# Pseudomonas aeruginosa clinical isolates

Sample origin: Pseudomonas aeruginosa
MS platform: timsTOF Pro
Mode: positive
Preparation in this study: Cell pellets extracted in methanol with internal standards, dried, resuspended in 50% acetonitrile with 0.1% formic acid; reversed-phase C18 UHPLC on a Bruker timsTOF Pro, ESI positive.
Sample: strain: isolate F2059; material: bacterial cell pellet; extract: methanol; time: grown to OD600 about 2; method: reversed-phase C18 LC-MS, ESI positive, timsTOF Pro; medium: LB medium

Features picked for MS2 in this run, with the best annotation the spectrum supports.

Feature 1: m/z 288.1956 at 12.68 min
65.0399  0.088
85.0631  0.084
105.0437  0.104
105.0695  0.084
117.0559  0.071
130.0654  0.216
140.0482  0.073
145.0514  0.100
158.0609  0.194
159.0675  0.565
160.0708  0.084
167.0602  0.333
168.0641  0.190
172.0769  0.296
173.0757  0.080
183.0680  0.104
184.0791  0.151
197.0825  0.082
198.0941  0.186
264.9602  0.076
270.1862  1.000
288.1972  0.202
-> Composition C18H26NO2+; not identified further.
Peak assignments: 105.0695 C8H9+; 130.0654 C9H8N+; 145.0514 C9H7NO+•; 158.0609 C10H8NO+; 159.0675 C10H9NO+•; 172.0769 C11H10NO+; 270.1862 C18H24NO+ (loss of H2O); 288.1972 C18H26NO2+ (precursor)

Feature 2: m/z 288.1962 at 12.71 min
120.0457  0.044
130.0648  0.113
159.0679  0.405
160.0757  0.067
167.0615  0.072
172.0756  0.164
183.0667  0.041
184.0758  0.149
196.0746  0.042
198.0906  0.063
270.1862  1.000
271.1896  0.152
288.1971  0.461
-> Composition C18H26NO2+; not identified further. Class: Quinolines and derivatives.
Peak assignments: 130.0648 C9H8N+; 159.0679 C10H9NO+•; 160.0757 C10H10NO+; 172.0756 C11H10NO+; 270.1862 C18H24NO+ (loss of H2O); 288.1971 C18H26NO2+ (precursor)

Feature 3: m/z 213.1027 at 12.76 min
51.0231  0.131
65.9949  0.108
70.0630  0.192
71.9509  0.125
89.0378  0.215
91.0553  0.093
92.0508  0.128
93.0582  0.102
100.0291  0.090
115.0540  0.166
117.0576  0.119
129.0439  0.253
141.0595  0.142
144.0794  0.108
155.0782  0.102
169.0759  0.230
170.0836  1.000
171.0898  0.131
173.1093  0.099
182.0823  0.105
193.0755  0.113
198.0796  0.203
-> Ion C13H13N2O+, likely [M+H]+ of C13H12N2O; structure open.
Peak assignments: 51.0231 C4H3+; 89.0378 C7H5+; 91.0553 C7H7+; 93.0582 C6H7N+•; 115.0540 C9H7+ (loss of C4H6N2O); 117.0576 C8H7N+•; 129.0439 C8H5N2+ (loss of C5H8O); 169.0759 C11H9N2+ (loss of C2H4O); 170.0836 C11H10N2+•; 198.0796 C12H10N2O+•
Ranked candidates for C13H12N2O [M+H]+: Harmine, COc1ccc2c(c1)[nH]c1c(C)nccc12, p=0.26; 6-Methoxyharman, COc1ccc2[nH]c3c(C)nccc3c2c1, p=0.10; 7-methoxy-1-methyl-2H-pyrido[3,4-b]indole, COc1ccc2c3cc[nH]c(C)c-3nc2c1, p=0.07; none of these, p=0.57

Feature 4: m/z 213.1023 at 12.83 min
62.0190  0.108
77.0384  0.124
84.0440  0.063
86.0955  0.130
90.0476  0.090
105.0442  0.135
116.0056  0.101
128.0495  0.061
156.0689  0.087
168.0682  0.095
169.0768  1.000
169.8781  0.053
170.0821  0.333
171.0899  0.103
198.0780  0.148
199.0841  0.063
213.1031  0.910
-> Ion C13H13N2O+, likely [M+H]+ of C13H12N2O; structure open.
Peak assignments: 77.0384 C6H5+; 84.0440 C4H6NO+; 105.0442 C6H5N2+; 128.0495 C9H6N+ (loss of C4H7NO); 169.0768 C11H9N2+ (loss of C2H4O); 213.1031 C13H13N2O+ (precursor)
Ranked candidates for C13H12N2O [M+H]+: Harmine, COc1ccc2c(c1)[nH]c1c(C)nccc12, p=0.39; 7-methoxy-1-methyl-2H-pyrido[3,4-b]indole, COc1ccc2c3cc[nH]c(C)c-3nc2c1, p=0.26; 6-Methoxyharman, COc1ccc2[nH]c3c(C)nccc3c2c1, p=0.10; none of these, p=0.25

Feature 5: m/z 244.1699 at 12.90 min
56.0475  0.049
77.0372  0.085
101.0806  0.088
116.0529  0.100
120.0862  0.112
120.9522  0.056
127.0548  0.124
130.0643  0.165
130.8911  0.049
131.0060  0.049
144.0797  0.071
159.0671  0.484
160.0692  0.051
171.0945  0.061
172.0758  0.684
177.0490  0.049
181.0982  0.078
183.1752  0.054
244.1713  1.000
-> Ion C16H22NO+, likely [M+H]+ of C16H21NO; structure open. Class: Quinolines and derivatives.
Peak assignments: 127.0548 C10H7+; 130.0643 C9H8N+; 159.0671 C10H9NO+•; 172.0758 C11H10NO+ (loss of C5H12); 244.1713 C16H22NO+ (precursor)
Ranked candidates for C16H21NO [M+H]+: HHQ, CCCCCCCc1cc(=O)c2ccccc2[nH]1, p=0.15; 2-(5-methylhexyl)-1H-quinolin-4-one, CC(C)CCCCc1cc(=O)c2ccccc2[nH]1, p=0.06; none of these, p=0.79

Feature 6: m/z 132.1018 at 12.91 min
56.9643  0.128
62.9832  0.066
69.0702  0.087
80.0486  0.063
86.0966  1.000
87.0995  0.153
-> Ion C6H14NO2+, likely [M+H]+ of C6H13NO2; structure open.
Peak assignments: 69.0702 C5H9+ (loss of CH5NO2); 80.0486 C5H6N+ (loss of CH8O2); 86.0966 C5H12N+ (loss of CH2O2)
Ranked candidates for C6H13NO2 [M+H]+: Leucine, CC(C)CC(N)C(=O)O, p=0.24; Isoleucine, CCC(C)C(N)C(=O)O, p=0.08; Norleucine, CCCCC(N)C(=O)O, p=0.03; none of these, p=0.65

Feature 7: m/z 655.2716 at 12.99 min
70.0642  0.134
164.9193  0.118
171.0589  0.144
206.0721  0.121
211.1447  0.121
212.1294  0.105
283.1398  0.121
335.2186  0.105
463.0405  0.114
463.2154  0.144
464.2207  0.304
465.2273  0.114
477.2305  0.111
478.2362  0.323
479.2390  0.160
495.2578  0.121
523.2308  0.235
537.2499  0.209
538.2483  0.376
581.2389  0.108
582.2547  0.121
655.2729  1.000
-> Not annotated.

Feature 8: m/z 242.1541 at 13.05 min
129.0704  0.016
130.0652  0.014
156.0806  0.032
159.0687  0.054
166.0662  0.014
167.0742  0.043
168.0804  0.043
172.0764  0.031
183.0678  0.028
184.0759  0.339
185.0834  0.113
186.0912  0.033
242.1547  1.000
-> Formula only (level 4): ion C16H20NO+; adduct uncertain.
Peak assignments: 129.0704 C10H9+; 130.0652 C9H8N+; 156.0806 C11H10N+ (loss of C5H10O); 159.0687 C10H9NO+•; 168.0804 C12H10N+ (loss of C4H10O); 172.0764 C11H10NO+ (loss of C5H10); 184.0759 C12H10NO+ (loss of C4H10); 185.0834 C12H11NO+•; 186.0912 C12H12NO+ (loss of C4H8); 242.1547 C16H20NO+ (precursor)

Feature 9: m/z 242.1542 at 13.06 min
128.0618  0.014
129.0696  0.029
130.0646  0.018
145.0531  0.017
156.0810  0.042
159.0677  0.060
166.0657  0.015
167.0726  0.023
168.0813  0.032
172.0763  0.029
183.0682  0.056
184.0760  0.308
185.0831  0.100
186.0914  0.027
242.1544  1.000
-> Level 4: C16H20NO+.
Peak assignments: 129.0696 C10H9+; 130.0646 C9H8N+; 156.0810 C11H10N+ (loss of C5H10O); 159.0677 C10H9NO+•; 168.0813 C12H10N+ (loss of C4H10O); 172.0763 C11H10NO+ (loss of C5H10); 184.0760 C12H10NO+ (loss of C4H10); 185.0831 C12H11NO+•; 186.0914 C12H12NO+ (loss of C4H8); 242.1544 C16H20NO+ (precursor)

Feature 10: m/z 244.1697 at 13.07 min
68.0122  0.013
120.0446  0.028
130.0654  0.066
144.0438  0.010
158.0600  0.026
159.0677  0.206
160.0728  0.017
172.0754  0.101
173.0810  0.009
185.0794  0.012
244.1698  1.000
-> C16H21NO, seen as [M+H]+; assigned to HHQ, CCCCCCCc1cc(=O)c2ccccc2[nH]1. Class: Quinolines and derivatives.
Peak assignments: 68.0122 C3H2NO+; 120.0446 C7H6NO+; 130.0654 C9H8N+; 144.0438 C9H6NO+ from *c1cc(=O)c2ccccc2[nH]1; 158.0600 C10H8NO+ from *Cc1cc(=O)c2ccccc2[nH]1; 159.0677 C10H9NO+•; 172.0754 C11H10NO+ from *CCc1cc(=O)c2ccccc2[nH]1; 244.1698 C16H22NO+ (precursor)
Ranked candidates for C16H21NO [M+H]+: HHQ, CCCCCCCc1cc(=O)c2ccccc2[nH]1, p=0.97; none of these, p=0.03

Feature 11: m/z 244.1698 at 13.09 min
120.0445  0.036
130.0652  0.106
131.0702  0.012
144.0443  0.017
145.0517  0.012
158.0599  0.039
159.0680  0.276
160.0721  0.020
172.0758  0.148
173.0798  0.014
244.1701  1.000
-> Level 2: HHQ | C16H21NO | [M+H]+ | C(CC)CCCCc1cc(=O)c2ccccc2[nH]1.
Peak assignments: 120.0445 C7H6NO+; 130.0652 C9H8N+; 144.0443 C9H6NO+ from *c1cc(=O)c2ccccc2[nH]1; 158.0599 C10H8NO+ from *Cc1cc(=O)c2ccccc2[nH]1; 159.0680 C10H9NO+•; 172.0758 C11H10NO+ from *CCc1cc(=O)c2ccccc2[nH]1; 244.1701 C16H22NO+ (precursor)

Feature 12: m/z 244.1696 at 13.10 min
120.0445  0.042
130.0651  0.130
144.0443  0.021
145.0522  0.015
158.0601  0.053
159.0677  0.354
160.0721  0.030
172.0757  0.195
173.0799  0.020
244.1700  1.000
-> HHQ, C16H21NO, [M+H]+, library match (level 2). SMILES CCCCCCCc1cc(=O)c2ccccc2[nH]1.
Peak assignments: 120.0445 C7H6NO+; 130.0651 C9H8N+; 144.0443 C9H6NO+ from *c1cc(=O)c2ccccc2[nH]1; 158.0601 C10H8NO+ from *Cc1cc(=O)c2ccccc2[nH]1; 159.0677 C10H9NO+•; 172.0757 C11H10NO+ from *CCc1cc(=O)c2ccccc2[nH]1; 244.1700 C16H22NO+ (precursor)

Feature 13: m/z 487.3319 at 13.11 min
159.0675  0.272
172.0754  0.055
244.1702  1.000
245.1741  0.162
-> Composition C32H43N2O2+; not identified further. Class: Quinolines and derivatives.
Peak assignments: 159.0675 C10H9NO+•; 172.0754 C11H10NO+; 244.1702 C16H22NO+

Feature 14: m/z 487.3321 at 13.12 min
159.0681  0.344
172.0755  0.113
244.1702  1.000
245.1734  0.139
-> Composition C32H43N2O2+; not identified further. Class: Quinolines and derivatives.
Peak assignments: 159.0681 C10H9NO+•; 172.0755 C11H10NO+; 244.1702 C16H22NO+

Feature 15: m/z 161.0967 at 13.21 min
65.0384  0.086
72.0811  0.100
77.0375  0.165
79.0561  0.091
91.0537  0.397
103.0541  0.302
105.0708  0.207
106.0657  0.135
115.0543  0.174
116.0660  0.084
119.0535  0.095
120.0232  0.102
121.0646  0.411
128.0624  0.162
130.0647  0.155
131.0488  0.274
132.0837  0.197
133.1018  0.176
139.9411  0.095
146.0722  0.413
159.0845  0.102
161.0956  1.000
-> Composition C11H13O+; not identified further.
Peak assignments: 65.0384 C5H5+ (loss of C6H8O); 91.0537 C7H7+ (loss of C4H6O); 103.0541 C8H7+ (loss of C3H6O); 105.0708 C8H9+ (loss of C3H4O); 115.0543 C9H7+ (loss of C2H6O); 121.0646 C8H9O+ (loss of C3H4); 128.0624 C10H8+•; 131.0488 C9H7O+ (loss of C2H6); 133.1018 C10H13+ (loss of CO); 146.0722 C10H10O+•; 161.0956 C11H13O+ (precursor)

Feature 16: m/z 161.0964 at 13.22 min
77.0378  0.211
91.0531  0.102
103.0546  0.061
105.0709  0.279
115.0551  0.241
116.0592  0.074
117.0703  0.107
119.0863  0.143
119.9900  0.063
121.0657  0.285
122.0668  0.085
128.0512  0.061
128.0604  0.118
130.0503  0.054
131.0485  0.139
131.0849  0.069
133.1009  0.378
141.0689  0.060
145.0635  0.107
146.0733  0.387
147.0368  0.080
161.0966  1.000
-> Composition C11H13O+; not identified further.
Peak assignments: 77.0378 C6H5+ (loss of C5H8O); 103.0546 C8H7+ (loss of C3H6O); 105.0709 C8H9+ (loss of C3H4O); 115.0551 C9H7+ (loss of C2H6O); 117.0703 C9H9+ (loss of C2H4O); 119.0863 C9H11+ (loss of C2H2O); 121.0657 C8H9O+ (loss of C3H4); 131.0485 C9H7O+ (loss of C2H6); 131.0849 C10H11+ (loss of CH2O); 133.1009 C10H13+ (loss of CO); 146.0733 C10H10O+•; 161.0966 C11H13O+ (precursor)
Ranked candidates for C11H12O [M+H]+: Retusoquinone, C=C(C)C=C1C=CC(=O)C(C)=C1, p=0.07; 4-methyl-3,4-dihydro-2H-azulen-1-one, CC1C=CC=CC2=C1CCC2=O, p=0.07; 2,4,5-trimethylbicyclo[4.2.0]octa-1,3,5-trien-7-one, Cc1cc(C)c2c(c1C)C(=O)C2, p=0.03; none of these, p=0.83

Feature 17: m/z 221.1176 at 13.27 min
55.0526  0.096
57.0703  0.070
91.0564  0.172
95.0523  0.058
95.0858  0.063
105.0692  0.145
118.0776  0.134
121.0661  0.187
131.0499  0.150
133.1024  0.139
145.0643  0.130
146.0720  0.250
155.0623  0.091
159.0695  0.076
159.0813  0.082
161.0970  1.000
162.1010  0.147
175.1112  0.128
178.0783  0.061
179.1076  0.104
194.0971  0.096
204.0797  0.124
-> Composition C13H17O3+; not identified further.
Peak assignments: 57.0703 C4H9+; 95.0858 C7H11+; 105.0692 C8H9+; 118.0776 C9H10+•; 131.0499 C9H7O+ (loss of C4H10O2); 145.0643 C10H9O+ (loss of C3H8O2); 146.0720 C10H10O+•; 159.0813 C11H11O+ (loss of C2H6O2); 161.0970 C11H13O+ (loss of C2H4O2); 175.1112 C12H15O+ (loss of CH2O2); 179.1076 C11H15O2+ (loss of C2H2O)

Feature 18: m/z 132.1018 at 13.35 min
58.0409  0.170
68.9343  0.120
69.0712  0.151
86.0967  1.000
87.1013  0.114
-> Ion C6H14NO2+, likely [M+H]+ of C6H13NO2; structure open.
Peak assignments: 86.0967 C5H12N+ (loss of CH2O2)
Ranked candidates for C6H13NO2 [M+H]+: Isoleucine, CCC(C)C(N)C(=O)O, p=0.30; Leucine, CC(C)CC(N)C(=O)O, p=0.10; Norleucine, CCCCC(N)C(=O)O, p=0.05; none of these, p=0.55

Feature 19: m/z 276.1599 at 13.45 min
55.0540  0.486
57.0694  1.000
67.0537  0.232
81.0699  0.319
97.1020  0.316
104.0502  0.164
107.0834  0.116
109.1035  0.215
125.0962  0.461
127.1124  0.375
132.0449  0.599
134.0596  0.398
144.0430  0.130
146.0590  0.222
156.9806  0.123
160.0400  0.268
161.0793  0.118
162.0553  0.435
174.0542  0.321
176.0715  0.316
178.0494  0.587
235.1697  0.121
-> Ion C16H22NO3+, likely [M+H]+ of C16H21NO3; structure open.
Peak assignments: 55.0540 C4H7+; 57.0694 C4H9+; 67.0537 C5H7+; 81.0699 C6H9+; 97.1020 C7H13+; 104.0502 C7H6N+; 125.0962 C8H13O+; 127.1124 C8H15O+; 132.0449 C8H6NO+; 134.0596 C8H8NO+; 160.0400 C9H6NO2+; 162.0553 C9H8NO2+; 176.0715 C10H10NO2+; 178.0494 C9H8NO3+ (loss of C7H14)
Ranked candidates for C16H21NO3 [M+H]+: 3-Heptyl-3-hydroxy-2,4(1H,3H)-quinoline-dione, CCCCCCCC1(O)C(=O)c2ccccc2N=C1O, p=0.33; 2-heptyl-4-hydroxy-1-oxido-4H-quinolin-1-ium-3-one, CCCCCCCC1=[N+]([O-])c2ccccc2C(O)C1=O, p=0.06; none of these, p=0.61

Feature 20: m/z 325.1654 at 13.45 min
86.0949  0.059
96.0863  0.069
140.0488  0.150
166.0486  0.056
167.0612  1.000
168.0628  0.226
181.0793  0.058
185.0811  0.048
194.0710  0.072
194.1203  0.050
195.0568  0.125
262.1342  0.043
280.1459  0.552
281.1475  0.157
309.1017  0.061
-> Unknown.

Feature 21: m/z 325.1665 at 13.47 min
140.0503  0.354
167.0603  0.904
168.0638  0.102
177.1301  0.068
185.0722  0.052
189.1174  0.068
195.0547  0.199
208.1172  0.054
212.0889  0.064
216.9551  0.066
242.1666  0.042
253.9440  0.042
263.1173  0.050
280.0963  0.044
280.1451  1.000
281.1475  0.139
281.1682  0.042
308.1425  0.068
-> Ion C18H21N4O2+, likely [M+H]+ of C18H20N4O2; structure open.
Peak assignments: 140.0503 C10H6N+; 167.0603 C11H7N2+; 195.0547 C12H7N2O+; 263.1173 C17H15N2O+ (loss of CH6N2O); 280.1451 C17H18N3O+ (loss of CH3NO)

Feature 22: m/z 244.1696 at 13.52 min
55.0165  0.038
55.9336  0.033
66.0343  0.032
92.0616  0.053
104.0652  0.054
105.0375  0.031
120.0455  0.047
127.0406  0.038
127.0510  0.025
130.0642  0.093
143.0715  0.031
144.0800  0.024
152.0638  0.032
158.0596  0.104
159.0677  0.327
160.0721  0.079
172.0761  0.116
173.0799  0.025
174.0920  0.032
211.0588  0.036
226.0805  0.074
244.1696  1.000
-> Ion C16H22NO+, likely [M+H]+ of C16H21NO; structure open.
Peak assignments: 66.0343 C4H4N+; 92.0616 C7H8+•; 120.0455 C7H6NO+; 144.0800 C10H10N+; 158.0596 C10H8NO+ (loss of C6H14); 159.0677 C10H9NO+•; 172.0761 C11H10NO+ (loss of C5H12); 174.0920 C11H12NO+ (loss of C5H10); 244.1696 C16H22NO+ (precursor)
Ranked candidates for C16H21NO [M+H]+: HHQ, CCCCCCCc1cc(=O)c2ccccc2[nH]1, p=0.22; 2-(5-methylhexyl)-1H-quinolin-4-one, CC(C)CCCCc1cc(=O)c2ccccc2[nH]1, p=0.05; none of these, p=0.73

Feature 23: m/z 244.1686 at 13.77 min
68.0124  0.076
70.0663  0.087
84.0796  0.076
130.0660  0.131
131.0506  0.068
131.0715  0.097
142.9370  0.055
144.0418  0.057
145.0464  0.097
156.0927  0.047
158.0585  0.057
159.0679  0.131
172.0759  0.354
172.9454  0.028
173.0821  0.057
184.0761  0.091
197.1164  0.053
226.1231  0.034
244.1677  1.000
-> Not annotated.

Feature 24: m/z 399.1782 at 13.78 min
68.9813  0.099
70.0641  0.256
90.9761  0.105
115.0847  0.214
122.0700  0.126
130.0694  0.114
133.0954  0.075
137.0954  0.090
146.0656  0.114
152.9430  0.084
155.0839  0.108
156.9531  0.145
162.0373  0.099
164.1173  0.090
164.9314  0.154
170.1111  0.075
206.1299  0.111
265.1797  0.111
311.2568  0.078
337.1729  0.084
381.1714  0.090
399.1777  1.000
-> Unknown.

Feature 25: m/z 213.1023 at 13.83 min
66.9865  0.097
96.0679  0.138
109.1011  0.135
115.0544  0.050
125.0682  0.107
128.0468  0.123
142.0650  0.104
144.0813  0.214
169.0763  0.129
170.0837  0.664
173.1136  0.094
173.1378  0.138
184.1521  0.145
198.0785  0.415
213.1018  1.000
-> Ion C13H13N2O+, likely [M+H]+ of C13H12N2O; structure open.
Peak assignments: 115.0544 C9H7+ (loss of C4H6N2O); 142.0650 C10H8N+ (loss of C3H5NO); 144.0813 C10H10N+ (loss of C3H3NO); 169.0763 C11H9N2+ (loss of C2H4O); 170.0837 C11H10N2+•; 198.0785 C12H10N2O+•; 213.1018 C13H13N2O+ (precursor)
Ranked candidates for C13H12N2O [M+H]+: Harmine, COc1ccc2c(c1)[nH]c1c(C)nccc12, p=0.29; 6-Methoxyharman, COc1ccc2[nH]c3c(C)nccc3c2c1, p=0.11; 7-methoxy-4-methyl-5H-pyrido[3,2-b]indole, COc1ccc2c(c1)[nH]c1c(C)ccnc12, p=0.03; none of these, p=0.57
